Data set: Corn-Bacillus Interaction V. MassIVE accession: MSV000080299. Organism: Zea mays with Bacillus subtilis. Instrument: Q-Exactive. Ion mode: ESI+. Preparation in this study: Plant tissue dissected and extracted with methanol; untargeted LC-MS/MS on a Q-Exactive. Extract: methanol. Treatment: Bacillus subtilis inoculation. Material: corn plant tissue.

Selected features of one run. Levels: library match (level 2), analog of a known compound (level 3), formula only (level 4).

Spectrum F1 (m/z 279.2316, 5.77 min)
mz:79.0544 ab:10 "C6H7+"
mz:81.0700 ab:97 "C6H9+"
mz:83.0857 ab:14 "C6H11+"
mz:93.0699 ab:15 "C7H9+"
mz:95.0855 ab:100 "C7H11+"
mz:107.0855 ab:13 "C8H11+"
mz:109.1012 ab:49 "C8H13+"
mz:121.1012 ab:14 "C9H13+"
mz:123.1167 ab:26 "C9H15+"
mz:133.1011 ab:9 "C10H13+"
mz:135.1167 ab:11 "C10H15+"
mz:137.1324 ab:19 "C10H17+"
mz:147.1168 ab:9 "C11H15+"
mz:149.1328 ab:8 "C11H17+"
mz:151.1482 ab:8 "C11H19+"
mz:173.1323 ab:12
mz:261.2255 ab:8
mz:279.2314 ab:52 "C18H31O2+ (precursor)"
What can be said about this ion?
C18H30O2, seen as [M+H]+: FA 18:3. Double-bond position and branching are not determined.

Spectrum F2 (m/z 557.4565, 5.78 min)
mz:79.0544 ab:20 "C6H7+"
mz:81.0700 ab:97 "C6H9+"
mz:93.0699 ab:30 "C7H9+"
mz:95.0855 ab:100 "C7H11+"
mz:107.0855 ab:23 "C8H11+"
mz:109.1012 ab:40 "C8H13+"
mz:121.1011 ab:25 "C9H13+"
mz:123.1168 ab:24 "C9H15+"
mz:131.0854 ab:14 "C10H11+"
mz:135.1168 ab:23 "C10H15+"
mz:137.1324 ab:19 "C10H17+"
mz:149.1326 ab:17 "C11H17+"
mz:173.1324 ab:16 "C13H17+"
mz:239.0911 ab:16
mz:261.2207 ab:13 "C18H29O+"
mz:279.2312 ab:29 "C18H31O2+"
mz:447.3470 ab:13 "C28H47O4+"
mz:557.4564 ab:15 "C36H61O4+ (precursor)"
Annotation?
Composition C36H61O4+; not identified further.

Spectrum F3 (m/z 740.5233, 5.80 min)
mz:79.0544 ab:9 "C6H7+"
mz:81.0700 ab:42 "C6H9+"
mz:83.0857 ab:10 "C6H11+"
mz:93.0699 ab:14 "C7H9+"
mz:95.0855 ab:38 "C7H11+"
mz:107.0855 ab:9 "C8H11+"
mz:109.1011 ab:19 "C8H13+"
mz:121.1011 ab:9 "C9H13+"
mz:123.1167 ab:10 "C9H15+"
mz:133.1010 ab:8 "C10H13+"
mz:263.2366 ab:7 "C18H31O+"
mz:306.2785 ab:16 "C20H36NO+"
mz:337.2729 ab:7 "C21H37O3+"
mz:551.5027 ab:16 "C35H67O4+"
mz:552.5064 ab:8
mz:599.5034 ab:100 "C39H67O4+"
mz:600.5067 ab:54
mz:601.5091 ab:10
What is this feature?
Composition C41H75NO8P+; not identified further. Class: Glycerophospholipids.

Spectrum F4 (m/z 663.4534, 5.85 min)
mz:95.0864 ab:5
mz:117.0922 ab:6
mz:277.2162 ab:6
mz:327.0776 ab:22 "C18H16O4P+"
mz:328.0823 ab:5
mz:383.1404 ab:39 "C22H24O4P+"
mz:384.1433 ab:10
mz:439.2031 ab:58 "C26H32O4P+"
mz:440.2064 ab:21
mz:495.2659 ab:100 "C30H40O4P+"
mz:496.2688 ab:41
mz:497.2708 ab:6
mz:551.3282 ab:48 "C34H48O4P+"
mz:552.3310 ab:21
mz:605.4032 ab:5
mz:607.3911 ab:29 "C38H56O4P+ (C4H8 lost)"
mz:608.3940 ab:15
mz:663.4531 ab:8 "C42H64O4P+ (precursor)"
Which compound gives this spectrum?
[M+H]+, C42H63O4P, CC(C)(C)c1ccc(OP(=O)(Oc2ccc(C(C)(C)C)cc2C(C)(C)C)Oc2ccc(C(C)(C)C)cc2C(C)(C)C)c(C(C)(C)C)c1, Tris(2,4-di-tert-butylphenyl)phosphate [level 2]

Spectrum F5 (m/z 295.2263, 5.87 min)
mz:79.0544 ab:26 "C6H7+"
mz:81.0700 ab:39 "C6H9+"
mz:83.0857 ab:20 "C6H11+"
mz:93.0698 ab:41 "C7H9+"
mz:95.0864 ab:35 "C7H11+"
mz:97.1012 ab:38 "C7H13+"
mz:99.0804 ab:36 "C6H11O+"
mz:107.0854 ab:34 "C8H11+"
mz:109.1012 ab:26 "C8H13+"
mz:125.0975 ab:36
mz:133.1027 ab:20
mz:135.1168 ab:22 "C10H15+"
mz:147.1173 ab:18 "C11H15+"
mz:151.1117 ab:49 "C10H15O+"
mz:161.1326 ab:22 "C12H17+"
mz:277.2155 ab:100 "C18H29O2+ (H2O lost)"
mz:278.2192 ab:26
mz:295.2256 ab:35 "C18H31O3+ (precursor)"
What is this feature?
Composition C18H31O3+; not identified further. Class: Fatty Acyls.

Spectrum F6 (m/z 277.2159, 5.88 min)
mz:79.0544 ab:33 "C6H7+"
mz:81.0700 ab:94 "C6H9+"
mz:93.0699 ab:57 "C7H9+"
mz:95.0855 ab:87 "C7H11+"
mz:105.0701 ab:22 "C8H9+"
mz:107.0855 ab:39 "C8H11+"
mz:109.1012 ab:50 "C8H13+"
mz:119.0869 ab:21
mz:121.1010 ab:42 "C9H13+"
mz:123.1166 ab:22 "C9H15+"
mz:131.0872 ab:17
mz:133.1009 ab:25 "C10H13+"
mz:135.1169 ab:35 "C10H15+"
mz:147.1187 ab:20
mz:149.1342 ab:22
mz:151.1137 ab:20
mz:219.0605 ab:20
mz:277.2158 ab:100 "C18H29O2+ (precursor)"
What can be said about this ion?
Composition C18H29O2+; not identified further.

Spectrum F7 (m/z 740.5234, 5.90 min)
mz:79.0544 ab:9 "C6H7+"
mz:81.0700 ab:47 "C6H9+"
mz:83.0857 ab:10 "C6H11+"
mz:93.0699 ab:13 "C7H9+"
mz:95.0855 ab:42 "C7H11+"
mz:107.0854 ab:10 "C8H11+"
mz:109.1012 ab:23 "C8H13+"
mz:121.1011 ab:11 "C9H13+"
mz:123.1168 ab:14 "C9H15+"
mz:133.1029 ab:9
mz:241.0707 ab:8
mz:306.2780 ab:20 "C20H36NO+"
mz:337.2730 ab:9 "C21H37O3+"
mz:551.5038 ab:19 "C35H67O4+"
mz:552.5048 ab:9
mz:599.5033 ab:100 "C39H67O4+"
mz:600.5067 ab:52
mz:601.5107 ab:8
What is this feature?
[M+H]+ of PE 36:4, C41H74NO8P (rule-based lipid annotation).

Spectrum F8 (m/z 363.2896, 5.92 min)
mz:81.0700 ab:5 "C6H9+"
mz:93.0698 ab:3 "C7H9+"
mz:95.0854 ab:5 "C7H11+"
mz:107.0854 ab:3 "C8H11+"
mz:109.0647 ab:4 "C7H9O+"
mz:109.1011 ab:3 "C8H13+"
mz:119.0854 ab:3 "C9H11+"
mz:121.1011 ab:3 "C9H13+"
mz:123.0803 ab:21 "C8H11O+"
mz:137.0960 ab:3 "C9H13O+"
mz:147.1167 ab:3 "C11H15+"
mz:149.1324 ab:3 "C11H17+"
mz:179.1429 ab:62 "C12H19O+"
mz:180.1462 ab:10
mz:307.2257 ab:9 "C19H31O3+ (C4H8 lost)"
mz:331.2625 ab:8 "C22H35O2+ (CH4O lost)"
mz:332.2658 ab:2
mz:363.2893 ab:100 "C23H39O3+ (precursor)"
What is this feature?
Composition C23H39O3+; not identified further. Class: Fatty Acyls.

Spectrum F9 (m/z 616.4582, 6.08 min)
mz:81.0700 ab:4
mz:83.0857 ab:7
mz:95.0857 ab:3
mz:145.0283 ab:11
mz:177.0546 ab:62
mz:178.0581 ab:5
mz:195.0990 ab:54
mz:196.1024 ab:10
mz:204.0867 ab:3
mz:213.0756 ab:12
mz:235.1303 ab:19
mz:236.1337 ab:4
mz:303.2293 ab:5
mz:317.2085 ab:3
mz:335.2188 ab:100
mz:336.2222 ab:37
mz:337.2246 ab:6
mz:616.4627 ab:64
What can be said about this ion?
No confident match or formula.

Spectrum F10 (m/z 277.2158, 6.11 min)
mz:79.0544 ab:24 "C6H7+"
mz:81.0700 ab:100 "C6H9+"
mz:83.0857 ab:18 "C6H11+"
mz:91.0542 ab:19 "C7H7+"
mz:93.0699 ab:50 "C7H9+"
mz:95.0855 ab:92 "C7H11+"
mz:105.0697 ab:16 "C8H9+"
mz:107.0855 ab:35 "C8H11+"
mz:109.1012 ab:40 "C8H13+"
mz:111.0805 ab:24 "C7H11O+"
mz:121.1011 ab:26 "C9H13+"
mz:123.1183 ab:27
mz:133.1010 ab:24 "C10H13+"
mz:135.1167 ab:30 "C10H15+"
mz:137.1342 ab:15
mz:147.1169 ab:17 "C11H15+"
mz:149.1343 ab:20
mz:277.2159 ab:83 "C18H29O2+ (precursor)"
Annotation?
Composition C18H29O2+; not identified further.

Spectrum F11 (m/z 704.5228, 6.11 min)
mz:79.0543 ab:5 "C6H7+"
mz:81.0700 ab:25 "C6H9+"
mz:83.0856 ab:11 "C6H11+"
mz:85.1013 ab:9 "C6H13+"
mz:93.0699 ab:7 "C7H9+"
mz:95.0855 ab:30 "C7H11+"
mz:97.1013 ab:7 "C7H13+"
mz:107.0855 ab:4 "C8H11+"
mz:109.1012 ab:16 "C8H13+"
mz:121.1012 ab:4
mz:123.1167 ab:9 "C9H15+"
mz:169.0261 ab:10 "C4H10O5P+"
mz:239.2374 ab:3
mz:263.2370 ab:4
mz:447.3466 ab:4
mz:575.5032 ab:100 "C37H67O4+"
mz:576.5069 ab:48
mz:577.5131 ab:11
What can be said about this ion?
Composition C38H75NO8P+; not identified further.

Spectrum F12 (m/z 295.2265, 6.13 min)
mz:79.0545 ab:32 "C6H7+"
mz:81.0700 ab:100 "C6H9+"
mz:83.0857 ab:72 "C6H11+"
mz:93.0699 ab:79 "C7H9+"
mz:95.0855 ab:93 "C7H11+"
mz:97.0648 ab:32 "C6H9O+"
mz:97.1012 ab:69 "C7H13+"
mz:107.0855 ab:57 "C8H11+"
mz:109.1012 ab:60 "C8H13+"
mz:111.0804 ab:40 "C7H11O+"
mz:121.1011 ab:78 "C9H13+"
mz:135.1168 ab:74 "C10H15+"
mz:149.1325 ab:58 "C11H17+"
mz:151.1120 ab:31 "C10H15O+"
mz:163.1483 ab:30 "C12H19+"
mz:247.2419 ab:74
mz:265.2523 ab:47
mz:277.2156 ab:85 "C18H29O2+ (H2O lost)"
What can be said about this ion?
Composition C18H31O3+; not identified further.

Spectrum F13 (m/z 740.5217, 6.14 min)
mz:79.0551 ab:10 "C6H7+"
mz:81.0700 ab:51 "C6H9+"
mz:83.0857 ab:12 "C6H11+"
mz:93.0698 ab:15 "C7H9+"
mz:95.0855 ab:44 "C7H11+"
mz:107.0855 ab:11 "C8H11+"
mz:109.1011 ab:19 "C8H13+"
mz:121.1013 ab:12 "C9H13+"
mz:123.1165 ab:15 "C9H15+"
mz:135.1183 ab:8
mz:263.2407 ab:10
mz:306.2784 ab:28 "C20H36NO+"
mz:337.2732 ab:10 "C21H37O3+"
mz:551.5023 ab:17 "C35H67O4+"
mz:552.5165 ab:9 "C38H66NO+"
mz:599.5027 ab:100 "C39H67O4+"
mz:600.5062 ab:51
mz:601.5128 ab:10
Identity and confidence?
Lipid: PE 36:4 (C41H74NO8P, [M+H]+).

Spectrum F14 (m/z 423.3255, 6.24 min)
mz:79.0543 ab:5 "C6H7+"
mz:81.0700 ab:50 "C6H9+"
mz:93.0700 ab:8 "C7H9+"
mz:95.0855 ab:24 "C7H11+"
mz:107.0855 ab:7 "C8H11+"
mz:109.1011 ab:15 "C8H13+"
mz:121.1012 ab:11 "C9H13+"
mz:123.1169 ab:7 "C9H15+"
mz:135.1169 ab:7 "C10H15+"
mz:137.1343 ab:7
mz:149.1343 ab:8
mz:164.0836 ab:11 "C10H12O2+•"
mz:165.0910 ab:100 "C10H13O2+"
mz:166.0969 ab:12
mz:177.0912 ab:5 "C11H13O2+"
mz:191.1064 ab:7 "C12H15O2+"
mz:203.1065 ab:13 "C13H15O2+"
mz:205.1225 ab:20 "C13H17O2+"
What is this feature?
Composition C29H43O2+; not identified further. Class: Prenol lipids.
Chance of each structure: 0.30 Vatiquinone, CC(C)=CCCC(C)=CCCC(C)=CCCC(C)(O)CCC1=C(C)C(=O)C(C)=C(C)C1=O as [M+H-H2O]+; 0.10 CC(C)=CCCC(C)=CC=CC(C)=CCCC1(C)CCc2c(C)c(O)c(C)c(C)c2O1 as [M+H]+; 0.60 none of these

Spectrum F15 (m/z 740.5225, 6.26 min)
mz:79.0551 ab:17 "C6H7+"
mz:81.0699 ab:52 "C6H9+"
mz:93.0709 ab:20 "C7H9+"
mz:95.0856 ab:53 "C7H11+"
mz:97.1022 ab:8 "C7H13+"
mz:109.1015 ab:29 "C8H13+"
mz:119.0860 ab:11 "C9H11+"
mz:121.1024 ab:14
mz:123.1184 ab:15
mz:133.1021 ab:10 "C10H13+"
mz:135.1182 ab:8
mz:184.0750 ab:7 "C12H10NO+"
mz:263.2409 ab:7
mz:306.2780 ab:32 "C20H36NO+"
mz:551.5022 ab:25 "C35H67O4+"
mz:552.5138 ab:14 "C38H66NO+"
mz:599.5030 ab:100 "C39H67O4+"
mz:600.5081 ab:64 "C35H71NO4P+"
What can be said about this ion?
Composition C41H75NO8P+; not identified further. Class: Glycerophospholipids.

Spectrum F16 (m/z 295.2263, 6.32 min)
mz:81.0701 ab:38 "C6H9+"
mz:83.0857 ab:25 "C6H11+"
mz:93.0698 ab:30 "C7H9+"
mz:95.0855 ab:37 "C7H11+"
mz:97.1020 ab:22 "C7H13+"
mz:109.1012 ab:26 "C8H13+"
mz:111.0804 ab:41 "C7H11O+"
mz:119.0868 ab:20
mz:121.1012 ab:27 "C9H13+"
mz:133.1012 ab:25 "C10H13+"
mz:135.1172 ab:23 "C10H15+"
mz:147.1168 ab:21 "C11H15+"
mz:151.1116 ab:24 "C10H15O+"
mz:161.1324 ab:23 "C12H17+"
mz:165.1295 ab:20
mz:277.2154 ab:100 "C18H29O2+ (H2O lost)"
mz:278.2201 ab:24
mz:295.2251 ab:50 "C18H31O3+ (precursor)"
Identity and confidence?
Composition C18H31O3+; not identified further.

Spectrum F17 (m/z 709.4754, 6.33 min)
mz:81.0700 ab:13 "C6H9+"
mz:83.0857 ab:6 "C6H11+"
mz:85.1012 ab:5 "C6H13+"
mz:95.0856 ab:17 "C7H11+"
mz:97.1023 ab:3
mz:109.1012 ab:8 "C8H13+"
mz:134.9817 ab:100 "CH5NaO4P+"
mz:375.2512 ab:8
mz:439.2096 ab:4
mz:453.2437 ab:3
mz:495.2693 ab:5
mz:496.2795 ab:4
mz:575.5051 ab:13
mz:576.5083 ab:8
mz:597.4857 ab:56
mz:598.4880 ab:30
mz:599.4949 ab:7
mz:709.4772 ab:22 "C38H71NaO8P+ (precursor)"
Identity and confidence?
Ion C38H71NaO8P+, likely [M+Na]+ of C38H71O8P; structure open. Class: Glycerophospholipids.
Chance of each structure for C38H71O8P [M+Na]+: 0.30 CCCCCC=CCC=CCCCCCCCC(=O)OC(COC(=O)CCCCCCCCCCCCCCC)COP(=O)(O)OC; 0.05 CCCCCC=CCC=CCCCCCCCC(=O)OCC(COP(=O)(O)OC)OC(=O)CCCCCCCCCCCCCCC (in silico); 0.04 CCCCCCC=CCC=CCCCCCCCC(=O)OC(COC(=O)CCCCCCCCCCCCCC)COP(=O)(O)OC; 0.03 CCCCCC=CCC=CCCCCCCCCCC(=O)OC(COC(=O)CCCCCCCCCCCCC)COP(=O)(O)OC; 0.58 none of these

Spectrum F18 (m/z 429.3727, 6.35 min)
mz:81.0700 ab:12 "C6H9+"
mz:83.0858 ab:4 "C6H11+"
mz:85.1021 ab:4 "C6H13+"
mz:95.0854 ab:11 "C7H11+"
mz:97.1012 ab:4 "C7H13+"
mz:107.0856 ab:3 "C8H11+"
mz:109.1015 ab:5 "C8H13+"
mz:121.1024 ab:4
mz:147.1171 ab:4 "C11H15+"
mz:157.1014 ab:5 "C12H13+"
mz:159.1169 ab:5 "C12H15+"
mz:165.0912 ab:4 "C10H13O2+"
mz:175.1141 ab:6
mz:311.2940 ab:4 "C20H39O2+"
mz:393.3504 ab:6 "C29H45+ (2 H2O lost)"
mz:411.3617 ab:11 "C29H47O+ (H2O lost)"
mz:412.3646 ab:4
mz:429.3725 ab:100 "C29H49O2+ (precursor)"
What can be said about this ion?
Ion C29H49O2+, likely [M+H]+ of C29H48O2; structure open. Class: Steroids and steroid derivatives.
Chance of each structure for C29H48O2 [M+H]+: 0.46 CCC(CCC(C)C1CCC2C3C(=O)C=C4CC(O)CCC4(C)C3CCC12C)C(C)C; 0.08 Stigmastane-3,6-dione, CCC(CCC(C)C1CCC2C3CC(=O)C4CC(=O)CCC4(C)C3CCC12C)C(C)C; 0.04 CCC(CCC(C)C1CCC2C3C(C=O)=C4CC(O)CCC4(C)C3CCC12C)C(C)C; 0.03 CCC(CCC(C)C1CCC2C3C(=O)C(=O)C4CCCCC4(C)C3CCC12C)C(C)C; 0.39 none of these

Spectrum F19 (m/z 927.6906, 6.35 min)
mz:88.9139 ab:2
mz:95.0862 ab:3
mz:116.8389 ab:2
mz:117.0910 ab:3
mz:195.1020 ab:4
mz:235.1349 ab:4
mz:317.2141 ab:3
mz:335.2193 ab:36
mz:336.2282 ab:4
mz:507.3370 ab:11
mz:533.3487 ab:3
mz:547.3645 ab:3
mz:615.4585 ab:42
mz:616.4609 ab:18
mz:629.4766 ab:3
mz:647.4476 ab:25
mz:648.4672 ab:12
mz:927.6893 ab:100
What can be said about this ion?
Unknown.

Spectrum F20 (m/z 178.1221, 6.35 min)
mz:88.0215 ab:4
mz:91.0542 ab:13 "C7H7+ (C4H9NO lost)"
mz:92.0582 ab:1
mz:95.0614 ab:2
mz:97.0770 ab:2
mz:119.0491 ab:45 "C8H7O+ (C3H9N lost)"
mz:120.0539 ab:5
mz:121.0663 ab:2
mz:121.0768 ab:1
mz:136.0867 ab:3
mz:137.0837 ab:6 "C8H11NO+•"
mz:137.1086 ab:2
mz:138.1022 ab:3
mz:139.0874 ab:1
mz:150.0569 ab:2
mz:161.1093 ab:2
mz:162.1051 ab:2
mz:178.1222 ab:100 "C11H16NO+ (precursor)"
Which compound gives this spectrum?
Composition C11H16NO+; not identified further.
Chance of each structure for C11H16NO [M]+: 0.30 (2-formylphenyl)methyl-trimethylazanium, C[N+](C)(C)Cc1ccccc1C=O; 0.09 trimethyl-(4-methylbenzoyl)azanium, Cc1ccc(C(=O)[N+](C)(C)C)cc1; 0.06 (4-formylphenyl)methyl-trimethylazanium, C[N+](C)(C)Cc1ccc(C=O)cc1; 0.05 [(E)-2-(4-hydroxyphenyl)ethenyl]-trimethylazanium, C[N+](C)(C)C=Cc1ccc(O)cc1; 0.04 (3-formylphenyl)methyl-trimethylazanium, C[N+](C)(C)Cc1cccc(C=O)c1; 0.46 none of these

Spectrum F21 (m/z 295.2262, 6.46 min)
mz:79.0544 ab:12 "C6H7+"
mz:81.0699 ab:18 "C6H9+"
mz:93.0698 ab:17 "C7H9+"
mz:95.0500 ab:7 "C6H7O+"
mz:95.0856 ab:14 "C7H11+"
mz:99.0806 ab:10 "C6H11O+"
mz:107.0855 ab:11 "C8H11+"
mz:109.1013 ab:14 "C8H13+"
mz:119.0870 ab:7
mz:121.1011 ab:12 "C9H13+"
mz:133.1028 ab:8
mz:135.1184 ab:9
mz:137.0960 ab:12 "C9H13O+"
mz:151.1121 ab:19 "C10H15O+"
mz:161.1345 ab:7
mz:277.2157 ab:77 "C18H29O2+ (H2O lost)"
mz:278.2191 ab:22
mz:295.2258 ab:100 "C18H31O3+ (precursor)"
Which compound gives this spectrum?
Composition C18H31O3+; not identified further.

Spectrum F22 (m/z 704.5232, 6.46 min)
mz:79.0551 ab:5 "C6H7+"
mz:81.0700 ab:27 "C6H9+"
mz:83.0856 ab:11 "C6H11+"
mz:85.1012 ab:9 "C6H13+"
mz:93.0699 ab:6 "C7H9+"
mz:95.0855 ab:29 "C7H11+"
mz:97.1022 ab:6 "C7H13+"
mz:109.1012 ab:15 "C8H13+"
mz:121.1023 ab:5 "C9H13+"
mz:123.1170 ab:10 "C9H15+"
mz:169.0284 ab:11
mz:239.2403 ab:5
mz:263.2414 ab:4
mz:339.1967 ab:4
mz:495.2663 ab:8
mz:575.5032 ab:100 "C37H67O4+"
mz:576.5065 ab:48
mz:577.5120 ab:13
What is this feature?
Composition C38H75NO8P+; not identified further. Class: Glycerophospholipids.

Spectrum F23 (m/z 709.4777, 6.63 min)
mz:81.0700 ab:14 "C6H9+"
mz:83.0863 ab:4 "C6H11+"
mz:85.1021 ab:4
mz:93.0707 ab:4
mz:95.0856 ab:15 "C7H11+"
mz:109.1011 ab:9 "C8H13+"
mz:123.1184 ab:3
mz:133.1027 ab:3
mz:134.9817 ab:100 "CH5NaO4P+"
mz:447.3543 ab:3
mz:453.2439 ab:4
mz:495.2741 ab:4
mz:575.5043 ab:15
mz:576.5049 ab:6
mz:597.4852 ab:65
mz:598.4892 ab:30
mz:599.4974 ab:9 "C37H68NaO4+"
mz:709.4784 ab:26 "C38H71NaO8P+ (precursor)"
Which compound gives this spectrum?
Ion C38H71NaO8P+, likely [M+Na]+ of C38H71O8P; structure open. Class: Glycerophospholipids.
Chance of each structure for C38H71O8P [M+Na]+: 0.30 CCCCCC=CCC=CCCCCCCCC(=O)OC(COC(=O)CCCCCCCCCCCCCCC)COP(=O)(O)OC; 0.05 CCCCCC=CCC=CCCCCCCCC(=O)OCC(COP(=O)(O)OC)OC(=O)CCCCCCCCCCCCCCC (in silico); 0.04 CCCCCCC=CCC=CCCCCCCCC(=O)OC(COC(=O)CCCCCCCCCCCCCC)COP(=O)(O)OC; 0.03 CCCCCC=CCC=CCCCCCCCCCC(=O)OC(COC(=O)CCCCCCCCCCCCC)COP(=O)(O)OC; 0.58 none of these

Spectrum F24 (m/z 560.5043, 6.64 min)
mz:81.0700 ab:5 "C6H9+"
mz:91.0542 ab:3
mz:93.0699 ab:4
mz:94.0651 ab:9 "C6H8N+"
mz:95.0855 ab:4
mz:105.0699 ab:3
mz:119.0855 ab:3
mz:121.1011 ab:3
mz:133.1012 ab:3
mz:250.2527 ab:6 "C17H32N+"
mz:262.2526 ab:100 "C18H32N+"
mz:263.2560 ab:22
mz:264.2660 ab:3
mz:280.2629 ab:14 "C18H34NO+"
mz:281.2660 ab:3
mz:524.4814 ab:3
mz:542.4934 ab:5 "C36H64NO2+ (H2O lost)"
mz:543.4969 ab:3
Best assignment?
Ion C36H66NO3+, likely [M+H]+ of C36H65NO3; structure open. Class: Sphingolipids.

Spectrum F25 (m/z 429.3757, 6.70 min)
mz:81.0700 ab:4 "C6H9+"
mz:85.1014 ab:5 "C6H13+"
mz:90.9766 ab:8
mz:95.0856 ab:5 "C7H11+"
mz:109.1010 ab:4
mz:149.0961 ab:8 "C10H13O+"
mz:158.9641 ab:7
mz:163.1118 ab:21 "C11H15O+"
mz:165.0910 ab:100 "C10H13O2+"
mz:166.0945 ab:13
mz:167.0704 ab:5
mz:175.1118 ab:6 "C12H15O+"
mz:177.0908 ab:11 "C11H13O2+"
mz:191.1065 ab:10 "C12H15O2+"
mz:205.1223 ab:11 "C13H17O2+"
mz:219.1381 ab:7 "C14H19O2+"
mz:226.9521 ab:6
mz:429.3805 ab:28
Which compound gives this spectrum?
Composition C29H49O2+; not identified further.
Chance of each structure for C29H48O2 [M+H]+: 0.26 Cc1c(C)c2c(c(C)c1O)CCC(C)(C=CCC(C)CCCC(C)CCCC(C)C)O2; 0.74 none of these

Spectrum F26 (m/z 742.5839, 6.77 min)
mz:81.0700 ab:5 "C6H9+"
mz:93.0699 ab:4 "C7H9+"
mz:94.0651 ab:6 "C6H8N+"
mz:95.0855 ab:5 "C7H11+"
mz:107.0855 ab:4
mz:119.0854 ab:3
mz:121.1012 ab:5 "C9H13+"
mz:135.1168 ab:3
mz:245.2264 ab:4
mz:250.2527 ab:8 "C17H32N+"
mz:262.2526 ab:100 "C18H32N+"
mz:263.2561 ab:20
mz:280.2628 ab:7 "C18H34NO+"
mz:300.2891 ab:4
mz:544.5084 ab:13 "C36H66NO2+"
mz:545.5112 ab:6
mz:562.5190 ab:7 "C36H68NO3+"
mz:563.5222 ab:3
What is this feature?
Lipid HexCer 36:2;O3 (C42H79NO9, [M+H]+); chains and positions are not fixed.

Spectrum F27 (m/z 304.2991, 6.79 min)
mz:91.0542 ab:55 "C7H7+"
mz:92.0582 ab:2
mz:94.8911 ab:1
mz:113.0601 ab:1
mz:129.9891 ab:5
mz:212.2372 ab:28 "C14H30N+ (C7H8 lost)"
mz:213.2432 ab:4
mz:304.2992 ab:100 "C21H38N+ (precursor)"
What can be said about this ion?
[M]+ of C21H38N: Benzododecinium, CCCCCCCCCCCC[N+](C)(C)Cc1ccccc1, or an isomer much like it.
Chance of each structure for C21H38N [M]+: 0.94 Benzododecinium, CCCCCCCCCCCC[N+](C)(C)Cc1ccccc1; 0.06 none of these

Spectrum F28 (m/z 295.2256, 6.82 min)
mz:79.0545 ab:14 "C6H7+"
mz:81.0700 ab:23 "C6H9+"
mz:93.0699 ab:25 "C7H9+"
mz:95.0491 ab:12 "C6H7O+"
mz:95.0865 ab:19 "C7H11+"
mz:99.0804 ab:16 "C6H11O+"
mz:107.0856 ab:15 "C8H11+"
mz:109.1012 ab:18 "C8H13+"
mz:119.0867 ab:8 "C9H11+"
mz:121.1011 ab:14 "C9H13+"
mz:133.1015 ab:11 "C10H13+"
mz:135.1169 ab:14 "C10H15+"
mz:137.0961 ab:13 "C9H13O+"
mz:151.1115 ab:29 "C10H15O+"
mz:221.1570 ab:9
mz:277.2157 ab:86 "C18H29O2+ (H2O lost)"
mz:278.2234 ab:21 "C18H30O2+•"
mz:295.2261 ab:100 "C18H31O3+ (precursor)"
What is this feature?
Composition C18H31O3+; not identified further. Class: Fatty Acyls.

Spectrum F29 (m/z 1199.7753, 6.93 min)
mz:83.9380 ab:2
mz:101.9789 ab:2
mz:203.1442 ab:8 "C14H19O+"
mz:219.1744 ab:100 "C15H23O+ (*Cc1cc(C(C)(C)C)c(O)c(C(C)(C)C)c1)"
mz:220.1619 ab:3
mz:220.1781 ab:19
mz:346.7816 ab:3
mz:514.4543 ab:2
mz:620.8727 ab:2
mz:648.4056 ab:3
mz:1199.7679 ab:31 "C73H108NaO12+ (precursor)"
What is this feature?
Antioxidant 1010, CC(C)(C)c1cc(CCC(=O)OCC(COC(=O)CCc2cc(C(C)(C)C)c(O)c(C(C)(C)C)c2)(COC(=O)CCc2cc(C(C)(C)C)c(O)c(C(C)(C)C)c2)COC(=O)CCc2cc(C(C)(C)C)c(O)c(C(C)(C)C)c2)cc(C(C)(C)C)c1O; C73H108O12, [M+Na]+. No standard was run.
Chance of each structure for C73H108O12 [M+Na]+: 0.95 Antioxidant 1010, CC(C)(C)c1cc(CCC(=O)OCC(COC(=O)CCc2cc(C(C)(C)C)c(O)c(C(C)(C)C)c2)(COC(=O)CCc2cc(C(C)(C)C)c(O)c(C(C)(C)C)c2)COC(=O)CCc2cc(C(C)(C)C)c(O)c(C(C)(C)C)c2)cc(C(C)(C)C)c1O; 0.05 none of these

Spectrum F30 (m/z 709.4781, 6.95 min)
mz:81.0700 ab:14 "C6H9+"
mz:93.0708 ab:5 "C7H9+"
mz:95.0856 ab:14 "C7H11+"
mz:109.1024 ab:7
mz:123.1180 ab:6 "C9H15+"
mz:134.9817 ab:100 "CH5NaO4P+"
mz:323.1959 ab:8
mz:325.2121 ab:11
mz:357.2395 ab:18
mz:377.2655 ab:14 "C21H38NaO4+"
mz:495.2738 ab:5
mz:496.2802 ab:5
mz:575.5031 ab:15
mz:576.5049 ab:9
mz:597.4852 ab:66
mz:598.4900 ab:35 "C37H67NaO4+•"
mz:599.4987 ab:8 "C37H68NaO4+"
mz:709.4760 ab:24 "C38H71NaO8P+ (precursor)"
Annotation?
Ion C38H71NaO8P+, likely [M+Na]+ of C38H71O8P; structure open.
Chance of each structure for C38H71O8P [M+Na]+: 0.30 CCCCCC=CCC=CCCCCCCCC(=O)OC(COC(=O)CCCCCCCCCCCCCCC)COP(=O)(O)OC; 0.05 CCCCCC=CCC=CCCCCCCCC(=O)OCC(COP(=O)(O)OC)OC(=O)CCCCCCCCCCCCCCC (in silico); 0.04 CCCCCCC=CCC=CCCCCCCCC(=O)OC(COC(=O)CCCCCCCCCCCCCC)COP(=O)(O)OC; 0.03 CCCCCC=CCC=CCCCCCCCCCC(=O)OC(COC(=O)CCCCCCCCCCCCC)COP(=O)(O)OC; 0.58 none of these

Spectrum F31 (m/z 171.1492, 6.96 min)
mz:83.0856 ab:12 "C6H11+ (C3H8N2O lost)"
mz:89.0710 ab:84 "C3H9N2O+ (C6H10 lost)"
mz:90.0748 ab:2
mz:90.9773 ab:1
mz:93.8995 ab:1
mz:100.1121 ab:37 "C6H14N+ (C3H5NO lost)"
mz:101.1162 ab:2
mz:129.9892 ab:7
mz:130.0625 ab:6
mz:171.1492 ab:100 "C9H19N2O+ (precursor)"
Identity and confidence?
Ion C9H19N2O+, likely [M+H]+ of C9H18N2O; structure open.
Chance of each structure for C9H18N2O [M+H]+: 0.24 1-Cyclohexyl-3-ethylurea, CCNC(=O)NC1CCCCC1; 0.07 2-amino-N-cyclohexylpropanamide, CC(N)C(=O)NC1CCCCC1; 0.69 none of these

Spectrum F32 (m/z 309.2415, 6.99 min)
mz:79.0544 ab:7 "C6H7+"
mz:81.0701 ab:12 "C6H9+"
mz:93.0699 ab:16 "C7H9+"
mz:95.0491 ab:9 "C6H7O+"
mz:95.0855 ab:10 "C7H11+"
mz:99.0804 ab:11 "C6H11O+"
mz:107.0853 ab:8 "C8H11+"
mz:109.1010 ab:8 "C8H13+"
mz:121.1011 ab:12 "C9H13+"
mz:133.1011 ab:6 "C10H13+"
mz:135.1167 ab:7 "C10H15+"
mz:137.0962 ab:9 "C9H13O+"
mz:139.1117 ab:7 "C9H15O+"
mz:151.1117 ab:18 "C10H15O+"
mz:221.1540 ab:7 "C14H21O2+ (C5H12O lost)"
mz:277.2157 ab:100 "C18H29O2+ (CH4O lost)"
mz:278.2189 ab:25
mz:309.2415 ab:35 "C19H33O3+ (precursor)"
Annotation?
Composition C19H33O3+; not identified further. Class: Fatty Acyls.
